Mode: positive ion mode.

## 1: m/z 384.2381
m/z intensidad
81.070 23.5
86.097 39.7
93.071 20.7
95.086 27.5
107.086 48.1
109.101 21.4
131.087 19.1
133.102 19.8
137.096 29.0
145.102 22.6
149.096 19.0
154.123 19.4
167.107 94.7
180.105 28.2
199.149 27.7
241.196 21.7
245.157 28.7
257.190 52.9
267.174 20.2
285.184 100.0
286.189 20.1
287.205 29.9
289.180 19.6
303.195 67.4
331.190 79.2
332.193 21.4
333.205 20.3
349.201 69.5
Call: Composition C20H34NO6+; not identified further. tR 3.4 min.
Annotated peaks: 349.201 = C20H29O5+ loss of H2O + NH3 | 331.190 = C20H27O4+ loss of 2 H2O + NH3 | 303.195 = C19H27O3+ loss of CH7NO3 | 289.180 = C18H25O3+ loss of C2H9NO3 | 285.184 = C19H25O2+ loss of CH9NO4 | 267.174 = C19H23O+ | 257.190 = C18H25O+ | 241.196 = C18H25+ | 199.149 = C15H19+ | 167.107 = C10H15O2+ | 154.123 = C9H16NO+ | 149.096 = C10H13O+ | 145.102 = C11H13+ | 137.096 = C9H13O+ | 133.102 = C10H13+ | 109.101 = C8H13+ | 107.086 = C8H11+ | 95.086 = C7H11+ | 93.071 = C7H9+ | 81.070 = C6H9+

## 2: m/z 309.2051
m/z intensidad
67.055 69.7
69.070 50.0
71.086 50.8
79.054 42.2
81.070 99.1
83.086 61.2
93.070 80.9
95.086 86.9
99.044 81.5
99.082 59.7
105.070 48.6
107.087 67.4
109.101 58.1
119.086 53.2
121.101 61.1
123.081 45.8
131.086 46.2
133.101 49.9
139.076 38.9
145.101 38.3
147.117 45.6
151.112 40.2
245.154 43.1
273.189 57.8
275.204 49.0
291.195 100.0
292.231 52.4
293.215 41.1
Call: Tentative composition C18H29O4+. tR 3.3 min.
Annotated peaks: 291.195 = C18H27O3+ loss of H2O | 245.154 = C16H21O2+ loss of C2H8O2 | 151.112 = C10H15O+ | 147.117 = C11H15+ | 145.101 = C11H13+ | 139.076 = C8H11O2+ | 133.101 = C10H13+ | 131.086 = C10H11+ | 123.081 = C8H11O+ | 121.101 = C9H13+ | 119.086 = C9H11+ | 109.101 = C8H13+ | 107.087 = C8H11+ | 105.070 = C8H9+ | 99.082 = C6H11O+ | 99.044 = C5H7O2+ | 95.086 = C7H11+ | 93.070 = C7H9+ | 83.086 = C6H11+ | 81.070 = C6H9+ | 79.054 = C6H7+ | 71.086 = C5H11+ | 69.070 = C5H9+ | 67.055 = C5H7+

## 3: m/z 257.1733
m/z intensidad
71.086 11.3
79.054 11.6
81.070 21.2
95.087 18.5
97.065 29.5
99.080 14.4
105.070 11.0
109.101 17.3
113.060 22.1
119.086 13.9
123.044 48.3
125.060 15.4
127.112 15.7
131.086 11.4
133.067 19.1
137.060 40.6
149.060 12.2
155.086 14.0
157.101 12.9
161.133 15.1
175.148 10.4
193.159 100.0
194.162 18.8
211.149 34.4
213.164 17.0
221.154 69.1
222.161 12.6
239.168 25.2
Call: Likely formula C14H24O4 ([M+H]+, ion C14H25O4+). tR 3.3 min.
Annotated peaks: 221.154 = C14H21O2+ loss of 2 H2O | 193.159 = C13H21O+ loss of CH2O2 + H2O | 175.148 = C13H19+ loss of CH6O4 | 161.133 = C12H17+ loss of C2H8O4 | 157.101 = C12H13+ | 155.086 = C12H11+ | 137.060 = C8H9O2+ | 131.086 = C10H11+ | 127.112 = C8H15O+ | 125.060 = C7H9O2+ | 123.044 = C7H7O2+ | 119.086 = C9H11+ | 113.060 = C6H9O2+ | 109.101 = C8H13+ | 105.070 = C8H9+ | 99.080 = C6H11O+ | 97.065 = C6H9O+ | 95.087 = C7H11+ | 81.070 = C6H9+ | 79.054 = C6H7+ | 71.086 = C5H11+

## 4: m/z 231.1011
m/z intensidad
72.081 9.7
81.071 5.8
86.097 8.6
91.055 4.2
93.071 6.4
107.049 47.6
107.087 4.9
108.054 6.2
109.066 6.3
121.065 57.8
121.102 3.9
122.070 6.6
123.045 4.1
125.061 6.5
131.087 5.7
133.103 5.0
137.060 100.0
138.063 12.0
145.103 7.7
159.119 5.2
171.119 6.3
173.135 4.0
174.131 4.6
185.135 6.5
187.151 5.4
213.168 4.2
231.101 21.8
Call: Dihydroresveratrol, Oc1ccc(CCc2cc(O)cc(O)c2)cc1; C14H14O3, [M+H]+. No standard was run. Likely class: Stilbenes. tR 3.2 min.
Annotated peaks: 231.101 = C14H15O3+ precursor | 137.060 = C8H9O2+ loss of C6H6O | 123.045 = C7H7O2+ | 121.065 = C8H9O+ | 109.066 = C7H9O+ | 107.087 = C8H11+ | 107.049 = C7H7O+ hydroxybenzyl | 93.071 = C7H9+ | 91.055 = C7H7+ benzyl/tropylium | 81.071 = C6H9+
Ranked candidates for C14H14O3 [M+H]+: Dihydroresveratrol, Oc1ccc(CCc2cc(O)cc(O)c2)cc1, p=0.95 | other, p=0.05

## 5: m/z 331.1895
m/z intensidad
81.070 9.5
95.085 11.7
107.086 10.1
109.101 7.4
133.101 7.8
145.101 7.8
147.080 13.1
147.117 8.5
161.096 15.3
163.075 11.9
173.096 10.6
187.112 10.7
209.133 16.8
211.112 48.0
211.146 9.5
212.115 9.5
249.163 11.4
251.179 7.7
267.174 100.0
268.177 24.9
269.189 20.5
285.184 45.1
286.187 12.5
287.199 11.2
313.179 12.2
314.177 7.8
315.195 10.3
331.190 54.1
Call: Composition C20H27O4+; not identified further. Likely class: Prenol lipids. tR 3.5 min.
Annotated peaks: 331.190 = C20H27O4+ precursor | 313.179 = C20H25O3+ loss of H2O | 287.199 = C19H27O2+ loss of CO2 | 285.184 = C19H25O2+ loss of CH2O2 | 269.189 = C19H25O+ loss of CH2O3 | 267.174 = C19H23O+ loss of CH2O2 + H2O | 251.179 = C19H23+ loss of CH4O4 | 249.163 = C19H21+ loss of CH6O4 | 211.112 = C15H15O+ | 209.133 = C16H17+ | 187.112 = C13H15O+ | 173.096 = C12H13O+ | 163.075 = C10H11O2+ | 161.096 = C11H13O+ | 147.117 = C11H15+ | 147.080 = C10H11O+ | 145.101 = C11H13+ | 133.101 = C10H13+ | 109.101 = C8H13+ | 107.086 = C8H11+ | 95.085 = C7H11+ | 81.070 = C6H9+

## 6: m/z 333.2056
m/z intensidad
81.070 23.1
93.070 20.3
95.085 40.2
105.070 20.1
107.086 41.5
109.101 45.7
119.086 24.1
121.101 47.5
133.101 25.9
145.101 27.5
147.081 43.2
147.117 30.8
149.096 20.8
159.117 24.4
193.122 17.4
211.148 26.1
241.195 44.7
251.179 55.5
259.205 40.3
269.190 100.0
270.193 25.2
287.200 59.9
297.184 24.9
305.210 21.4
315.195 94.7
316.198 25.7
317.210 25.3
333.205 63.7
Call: Composition C20H29O4+; not identified further. tR 3.3 min.
Annotated peaks: 333.205 = C20H29O4+ precursor | 315.195 = C20H27O3+ loss of H2O | 305.210 = C19H29O3+ loss of CO | 297.184 = C20H25O2+ loss of 2 H2O | 287.200 = C19H27O2+ loss of CH2O2 | 269.190 = C19H25O+ loss of CH2O2 + H2O | 259.205 = C18H27O+ loss of C2H2O3 | 251.179 = C19H23+ loss of CH6O4 | 241.195 = C18H25+ loss of C2H4O4 | 211.148 = C16H19+ | 193.122 = C12H17O2+ | 159.117 = C12H15+ | 149.096 = C10H13O+ | 147.117 = C11H15+ | 147.081 = C10H11O+ | 145.101 = C11H13+ | 133.101 = C10H13+ | 121.101 = C9H13+ | 119.086 = C9H11+ | 109.101 = C8H13+ | 107.086 = C8H11+ | 105.070 = C8H9+ | 95.085 = C7H11+ | 93.070 = C7H9+ | 81.070 = C6H9+

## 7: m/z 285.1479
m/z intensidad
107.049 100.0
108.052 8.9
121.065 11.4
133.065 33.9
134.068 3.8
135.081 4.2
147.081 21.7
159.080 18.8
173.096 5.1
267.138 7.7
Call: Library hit: Enterodiol; C18H22O4; [M+H-H2O]+; OCC(Cc1cccc(O)c1)C(CO)Cc1cccc(O)c1. (Lignans, neolignans and related compounds > Dibenzylbutane lignans). tR 3.2 min.
Annotated peaks: 267.138 = C18H19O2+ loss of H2O | 173.096 = C12H13O+ | 159.080 = C11H11O+ | 147.081 = C10H11O+ | 135.081 = C9H11O+ | 133.065 = C9H9O+ | 121.065 = C8H9O+ | 107.049 = C7H7O+

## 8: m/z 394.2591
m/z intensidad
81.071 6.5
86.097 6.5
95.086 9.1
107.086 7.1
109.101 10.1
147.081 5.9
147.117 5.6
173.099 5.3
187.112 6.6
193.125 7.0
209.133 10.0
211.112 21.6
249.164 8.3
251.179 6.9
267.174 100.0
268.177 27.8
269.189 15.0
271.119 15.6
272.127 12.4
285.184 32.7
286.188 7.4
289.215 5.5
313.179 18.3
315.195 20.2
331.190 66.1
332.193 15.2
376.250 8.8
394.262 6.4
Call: Composition C22H36NO5+; not identified further. Likely class: Prenol lipids. tR 3.5 min.
Annotated peaks: 394.262 = C22H36NO5+ precursor | 376.250 = C22H34NO4+ loss of H2O | 331.190 = C20H27O4+ loss of C2H9NO | 315.195 = C20H27O3+ loss of C2H9NO2 | 313.179 = C20H25O3+ loss of C2H11NO2 | 289.215 = C19H29O2+ | 285.184 = C19H25O2+ | 269.189 = C19H25O+ | 267.174 = C19H23O+ | 251.179 = C19H23+ | 249.164 = C19H21+ | 211.112 = C15H15O+ | 209.133 = C16H17+ | 187.112 = C13H15O+ | 147.117 = C11H15+ | 147.081 = C10H11O+ | 109.101 = C8H13+ | 107.086 = C8H11+ | 95.086 = C7H11+ | 81.071 = C6H9+

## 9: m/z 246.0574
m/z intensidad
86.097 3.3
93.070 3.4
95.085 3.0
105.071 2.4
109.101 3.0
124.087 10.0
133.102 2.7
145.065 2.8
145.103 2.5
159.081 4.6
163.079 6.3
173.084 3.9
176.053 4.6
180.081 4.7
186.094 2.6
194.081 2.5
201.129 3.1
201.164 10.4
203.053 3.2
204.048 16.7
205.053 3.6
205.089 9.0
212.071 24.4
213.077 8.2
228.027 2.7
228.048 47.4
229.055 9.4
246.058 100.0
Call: Likely formula C13H11NO2S ([M+H]+, ion C13H12NO2S+). tR 3.4 min.
Annotated peaks: 246.058 = C13H12NO2S+ precursor | 228.048 = C13H10NOS+ loss of H2O | 212.071 = C13H10NO2+ loss of H2S | 204.048 = C11H10NOS+ loss of C2H2O | 203.053 = C12H11OS+ loss of HNCO | 180.081 = C13H10N+ loss of H2O2S | 176.053 = C10H10NS+ loss of C3H2O2 | 159.081 = C11H11O+ loss of C2HNOS | 145.065 = C10H9O+ | 105.071 = C8H9+ | 93.070 = C7H9+

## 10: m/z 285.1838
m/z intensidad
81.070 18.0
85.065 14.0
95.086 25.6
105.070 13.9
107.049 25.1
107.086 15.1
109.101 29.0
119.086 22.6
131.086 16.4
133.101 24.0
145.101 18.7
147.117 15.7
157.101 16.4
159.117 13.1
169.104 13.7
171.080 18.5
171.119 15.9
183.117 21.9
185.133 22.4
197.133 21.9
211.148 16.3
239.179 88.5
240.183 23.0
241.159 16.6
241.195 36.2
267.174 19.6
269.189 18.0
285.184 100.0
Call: Composition C19H25O2+; not identified further. tR 3.3 min.
Annotated peaks: 285.184 = C19H25O2+ precursor | 267.174 = C19H23O+ loss of H2O | 241.195 = C18H25+ loss of CO2 | 241.159 = C17H21O+ loss of C2H4O | 239.179 = C18H23+ loss of CH2O2 | 211.148 = C16H19+ loss of C3H6O2 | 197.133 = C15H17+ loss of C4H8O2 | 185.133 = C14H17+ | 183.117 = C14H15+ | 171.080 = C12H11O+ | 159.117 = C12H15+ | 157.101 = C12H13+ | 147.117 = C11H15+ | 145.101 = C11H13+ | 133.101 = C10H13+ | 131.086 = C10H11+ | 119.086 = C9H11+ | 109.101 = C8H13+ | 107.086 = C8H11+ | 107.049 = C7H7O+ | 105.070 = C8H9+ | 95.086 = C7H11+ | 85.065 = C5H9O+ | 81.070 = C6H9+

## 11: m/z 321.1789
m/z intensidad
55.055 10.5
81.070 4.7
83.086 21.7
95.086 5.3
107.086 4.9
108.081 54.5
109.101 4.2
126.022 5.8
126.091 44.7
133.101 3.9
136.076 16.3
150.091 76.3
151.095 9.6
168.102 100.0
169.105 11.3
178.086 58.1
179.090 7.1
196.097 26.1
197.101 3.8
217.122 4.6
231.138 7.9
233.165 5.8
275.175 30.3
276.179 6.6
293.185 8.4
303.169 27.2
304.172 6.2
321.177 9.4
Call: Likely formula C17H24N2O4 ([M+H]+, ion C17H25N2O4+). tR 3.2 min.
Annotated peaks: 303.169 = C17H23N2O3+ loss of H2O | 293.185 = C16H25N2O3+ loss of CO | 275.175 = C16H23N2O2+ loss of CH2O2 | 233.165 = C14H21N2O+ loss of C3H4O3 | 231.138 = C15H19O2+ loss of C2H6N2O2 | 217.122 = C14H17O2+ | 196.097 = C10H14NO3+ | 178.086 = C10H12NO2+ | 168.102 = C9H14NO2+ | 150.091 = C9H12NO+ | 136.076 = C8H10NO+ | 126.091 = C7H12NO+ | 109.101 = C8H13+ | 108.081 = C7H10N+ | 107.086 = C8H11+ | 95.086 = C7H11+ | 83.086 = C6H11+ | 81.070 = C6H9+ | 55.055 = C4H7+

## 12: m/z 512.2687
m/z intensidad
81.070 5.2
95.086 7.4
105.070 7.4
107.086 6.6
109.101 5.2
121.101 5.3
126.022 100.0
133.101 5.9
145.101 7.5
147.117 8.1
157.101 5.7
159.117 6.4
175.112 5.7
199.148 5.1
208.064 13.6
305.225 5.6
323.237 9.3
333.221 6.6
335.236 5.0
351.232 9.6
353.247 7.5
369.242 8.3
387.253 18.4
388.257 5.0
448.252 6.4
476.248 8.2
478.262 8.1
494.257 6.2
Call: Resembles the [M+H-2H2O]+ spectrum of taurohyocholic acid (CC(CCC(=O)NCCS(=O)(=O)O)C1CCC2C3C(O)C(O)C4CC(O)CCC4(C)C3CCC12C, m/z 480.2778); the precursor differs by +O2. Ion formula C26H42NO7S+. The scaffold is a hypothesis. tR 3.4 min.
Annotated peaks: 494.257 = C26H40NO6S+ loss of H2O | 387.253 = C24H35O4+ | 369.242 = C24H33O3+ | 351.232 = C24H31O2+ | 208.064 = C7H14NO4S+ | 199.148 = C15H19+ | 175.112 = C12H15O+ | 159.117 = C12H15+ | 157.101 = C12H13+ | 147.117 = C11H15+ | 145.101 = C11H13+ | 133.101 = C10H13+ | 126.022 = C2H8NO3S+ | 121.101 = C9H13+ | 109.101 = C8H13+ | 107.086 = C8H11+ | 105.070 = C8H9+ | 95.086 = C7H11+ | 81.070 = C6H9+

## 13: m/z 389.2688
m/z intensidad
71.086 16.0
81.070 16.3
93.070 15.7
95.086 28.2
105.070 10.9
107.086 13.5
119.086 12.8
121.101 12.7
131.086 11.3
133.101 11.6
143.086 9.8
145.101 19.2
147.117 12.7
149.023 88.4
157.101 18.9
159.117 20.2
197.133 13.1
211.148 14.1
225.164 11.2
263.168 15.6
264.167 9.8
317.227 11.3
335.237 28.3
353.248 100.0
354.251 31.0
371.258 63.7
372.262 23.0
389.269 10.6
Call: Composition C24H37O4+; not identified further. Likely class: Steroids and steroid derivatives. tR 3.4 min.
Annotated peaks: 389.269 = C24H37O4+ precursor | 371.258 = C24H35O3+ loss of H2O | 353.248 = C24H33O2+ loss of 2 H2O | 335.237 = C24H31O+ loss of 3 H2O | 317.227 = C24H29+ loss of H8O4 | 225.164 = C17H21+ | 211.148 = C16H19+ | 197.133 = C15H17+ | 159.117 = C12H15+ | 157.101 = C12H13+ | 149.023 = C8H5O3+ | 147.117 = C11H15+ | 145.101 = C11H13+ | 143.086 = C11H11+ | 133.101 = C10H13+ | 131.086 = C10H11+ | 121.101 = C9H13+ | 119.086 = C9H11+ | 107.086 = C8H11+ | 105.070 = C8H9+ | 95.086 = C7H11+ | 93.070 = C7H9+ | 81.070 = C6H9+ | 71.086 = C5H11+

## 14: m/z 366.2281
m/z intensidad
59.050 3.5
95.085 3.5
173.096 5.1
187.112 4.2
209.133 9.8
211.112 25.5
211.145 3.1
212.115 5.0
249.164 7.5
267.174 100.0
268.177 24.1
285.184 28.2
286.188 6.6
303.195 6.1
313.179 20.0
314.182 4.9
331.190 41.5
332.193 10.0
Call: Likely formula C20H28O5 ([M+NH4]+, ion C20H32NO5+). Likely class: Prenol lipids. tR 3.3 min.
Annotated peaks: 331.190 = C20H27O4+ loss of H2O + NH3 | 313.179 = C20H25O3+ loss of 2 H2O + NH3 | 303.195 = C19H27O3+ loss of CH5NO2 | 285.184 = C19H25O2+ loss of CH7NO3 | 267.174 = C19H23O+ loss of CH9NO4 | 249.164 = C19H21+ | 187.112 = C13H15O+ | 173.096 = C12H13O+

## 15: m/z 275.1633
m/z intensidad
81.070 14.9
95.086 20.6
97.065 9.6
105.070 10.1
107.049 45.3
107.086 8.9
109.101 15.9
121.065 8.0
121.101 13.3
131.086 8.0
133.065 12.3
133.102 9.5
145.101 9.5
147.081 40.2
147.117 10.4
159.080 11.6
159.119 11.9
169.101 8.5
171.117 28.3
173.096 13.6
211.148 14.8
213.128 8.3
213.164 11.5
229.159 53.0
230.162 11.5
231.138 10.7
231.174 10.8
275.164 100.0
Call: Composition C17H23O3+; not identified further. tR 3.1 min.
Annotated peaks: 275.164 = C17H23O3+ precursor | 231.174 = C16H23O+ loss of CO2 | 231.138 = C15H19O2+ loss of C2H4O | 229.159 = C16H21O+ loss of CH2O2 | 213.164 = C16H21+ loss of CH2O3 | 213.128 = C15H17O+ loss of C2H6O2 | 211.148 = C16H19+ loss of CH2O2 + H2O | 173.096 = C12H13O+ | 171.117 = C13H15+ | 169.101 = C13H13+ | 159.080 = C11H11O+ | 147.117 = C11H15+ | 147.081 = C10H11O+ | 145.101 = C11H13+ | 133.102 = C10H13+ | 133.065 = C9H9O+ | 131.086 = C10H11+ | 121.101 = C9H13+ | 121.065 = C8H9O+ | 109.101 = C8H13+ | 107.086 = C8H11+ | 107.049 = C7H7O+ | 105.070 = C8H9+ | 97.065 = C6H9O+ | 95.086 = C7H11+ | 81.070 = C6H9+

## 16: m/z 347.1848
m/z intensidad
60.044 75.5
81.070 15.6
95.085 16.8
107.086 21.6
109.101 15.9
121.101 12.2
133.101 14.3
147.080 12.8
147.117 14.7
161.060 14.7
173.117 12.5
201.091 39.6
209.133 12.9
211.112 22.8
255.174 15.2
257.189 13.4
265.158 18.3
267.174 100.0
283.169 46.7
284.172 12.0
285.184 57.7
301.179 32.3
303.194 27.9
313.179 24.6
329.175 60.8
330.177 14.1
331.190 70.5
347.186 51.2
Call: Composition C20H27O5+; not identified further. tR 3.3 min.
Annotated peaks: 347.186 = C20H27O5+ precursor | 329.175 = C20H25O4+ loss of H2O | 303.194 = C19H27O3+ loss of CO2 | 301.179 = C19H25O3+ loss of CH2O2 | 285.184 = C19H25O2+ loss of CH2O3 | 283.169 = C19H23O2+ loss of CH2O2 + H2O | 267.174 = C19H23O+ loss of CH4O4 | 265.158 = C19H21O+ loss of CH6O4 | 257.189 = C18H25O+ loss of C2H2O4 | 255.174 = C18H23O+ loss of C2H4O4 | 211.112 = C15H15O+ | 209.133 = C16H17+ | 201.091 = C13H13O2+ | 173.117 = C9H17O3+ | 161.060 = C10H9O2+ | 147.117 = C11H15+ | 147.080 = C10H11O+ | 133.101 = C10H13+ | 121.101 = C9H13+ | 109.101 = C8H13+ | 107.086 = C8H11+ | 95.085 = C7H11+ | 81.070 = C6H9+

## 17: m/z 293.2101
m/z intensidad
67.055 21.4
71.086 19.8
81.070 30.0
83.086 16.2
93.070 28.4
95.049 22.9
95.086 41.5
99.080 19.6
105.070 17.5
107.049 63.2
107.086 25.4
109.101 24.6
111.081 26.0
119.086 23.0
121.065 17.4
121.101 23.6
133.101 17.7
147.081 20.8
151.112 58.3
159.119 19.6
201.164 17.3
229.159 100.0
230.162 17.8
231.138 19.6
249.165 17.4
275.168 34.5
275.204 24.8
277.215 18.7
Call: Composition C18H29O3+; not identified further. tR 3.3 min.
Annotated peaks: 231.138 = C15H19O2+ loss of C3H10O | 229.159 = C16H21O+ loss of C2H8O2 | 201.164 = C15H21+ loss of C3H8O3 | 151.112 = C10H15O+ | 147.081 = C10H11O+ | 133.101 = C10H13+ | 121.101 = C9H13+ | 121.065 = C8H9O+ | 119.086 = C9H11+ | 111.081 = C7H11O+ | 109.101 = C8H13+ | 107.086 = C8H11+ | 107.049 = C7H7O+ | 105.070 = C8H9+ | 99.080 = C6H11O+ | 95.086 = C7H11+ | 95.049 = C6H7O+ | 93.070 = C7H9+ | 83.086 = C6H11+ | 81.070 = C6H9+ | 71.086 = C5H11+ | 67.055 = C5H7+

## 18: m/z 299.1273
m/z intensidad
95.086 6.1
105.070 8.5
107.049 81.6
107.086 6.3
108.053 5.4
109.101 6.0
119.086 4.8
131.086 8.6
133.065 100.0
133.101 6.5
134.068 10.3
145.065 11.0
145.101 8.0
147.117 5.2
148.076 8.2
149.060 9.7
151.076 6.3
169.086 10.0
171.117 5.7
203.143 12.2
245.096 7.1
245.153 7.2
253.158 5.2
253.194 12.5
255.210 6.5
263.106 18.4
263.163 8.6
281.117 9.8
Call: Formula C18H18O4, ion [M+H]+. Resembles Enterolactone (O=C1OCC(Cc2cccc(O)c2)C1Cc1cccc(O)c1) but not peak for peak; possibly an isomer. Belongs to Lignans, neolignans and related compounds / Furanoid lignans. tR 3.1 min.
Annotated peaks: 281.117 = C18H17O3+ loss of H2O | 263.106 = C18H15O2+ loss of 2 H2O | 245.096 = C18H13O+ loss of 3 H2O | 149.060 = C9H9O2+ | 145.065 = C10H9O+ | 133.065 = C9H9O+ | 107.049 = C7H7O+ | 105.070 = C8H9+

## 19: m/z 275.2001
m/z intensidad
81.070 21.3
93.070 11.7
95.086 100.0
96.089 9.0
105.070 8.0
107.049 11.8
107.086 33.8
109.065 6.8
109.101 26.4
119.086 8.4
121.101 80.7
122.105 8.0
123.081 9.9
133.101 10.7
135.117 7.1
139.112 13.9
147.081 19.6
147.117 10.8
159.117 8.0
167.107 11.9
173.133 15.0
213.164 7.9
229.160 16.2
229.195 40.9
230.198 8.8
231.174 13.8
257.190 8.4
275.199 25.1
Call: Composition C18H27O2+; not identified further. tR 3.2 min.
Annotated peaks: 275.199 = C18H27O2+ precursor | 257.190 = C18H25O+ loss of H2O | 231.174 = C16H23O+ loss of C2H4O | 229.195 = C17H25+ loss of CH2O2 | 229.160 = C16H21O+ loss of C2H6O | 213.164 = C16H21+ loss of C2H6O2 | 173.133 = C13H17+ | 167.107 = C10H15O2+ | 159.117 = C12H15+ | 147.117 = C11H15+ | 147.081 = C10H11O+ | 139.112 = C9H15O+ | 135.117 = C10H15+ | 133.101 = C10H13+ | 123.081 = C8H11O+ | 121.101 = C9H13+ | 119.086 = C9H11+ | 109.101 = C8H13+ | 109.065 = C7H9O+ | 107.086 = C8H11+ | 107.049 = C7H7O+ | 105.070 = C8H9+ | 95.086 = C7H11+ | 93.070 = C7H9+ | 81.070 = C6H9+

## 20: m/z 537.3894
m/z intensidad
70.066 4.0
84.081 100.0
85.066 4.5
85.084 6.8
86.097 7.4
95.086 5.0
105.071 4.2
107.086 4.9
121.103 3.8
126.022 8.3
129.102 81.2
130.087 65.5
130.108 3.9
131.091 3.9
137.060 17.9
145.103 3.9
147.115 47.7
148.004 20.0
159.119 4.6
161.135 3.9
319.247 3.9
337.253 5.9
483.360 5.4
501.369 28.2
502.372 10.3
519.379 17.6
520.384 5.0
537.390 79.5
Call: Likely formula C30H52N2O6 ([M+H]+, ion C30H53N2O6+). Likely class: Steroids and steroid derivatives. tR 3.2 min.
Annotated peaks: 537.390 = C30H53N2O6+ precursor | 519.379 = C30H51N2O5+ loss of H2O | 501.369 = C30H49N2O4+ loss of 2 H2O | 483.360 = C30H47N2O3+ loss of 3 H2O | 137.060 = C8H9O2+ | 130.087 = C6H12NO2+ | 129.102 = C6H13N2O+ | 107.086 = C8H11+ | 105.071 = C8H9+ | 95.086 = C7H11+ | 86.097 = C5H12N+ | 85.066 = C5H9O+ | 84.081 = C5H10N+ | 70.066 = C4H8N+
Ranked candidates for C30H52N2O6 [M+H]+: Lys-bMCA, CC(CCC(=O)NC(CCCCN)C(=O)O)C1CCC2C3C(O)C(O)C4CC(O)CCC4(C)C3CCC12C (in silico), p=0.07 | Lys-CA, CC(CCC(=O)NC(CCCCN)C(=O)O)C1CCC2C3C(O)CC4CC(O)CCC4(C)C3CC(O)C12C, p=0.05 | other, p=0.88

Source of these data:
Organism or sample type: Mus musculus
Acquired on: Q-Exactive
Study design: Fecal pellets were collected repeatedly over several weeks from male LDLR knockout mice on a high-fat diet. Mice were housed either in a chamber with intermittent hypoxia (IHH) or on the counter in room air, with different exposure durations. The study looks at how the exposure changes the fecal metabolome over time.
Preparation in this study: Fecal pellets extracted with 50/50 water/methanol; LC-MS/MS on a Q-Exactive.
Latitude and longitude as deposited: 32.84 N, 117.26 W
Setting: In chamber
Genotype: LDLR knockout
Material: feces
Treatment: intermittent hypoxia (IHH)
Medium: high-fat diet
Cage: 2
Dose: 8 weeks
Time: collection 15
Extract: 50/50 water/methanol
Dataset: Mouse Fecal Metabolites
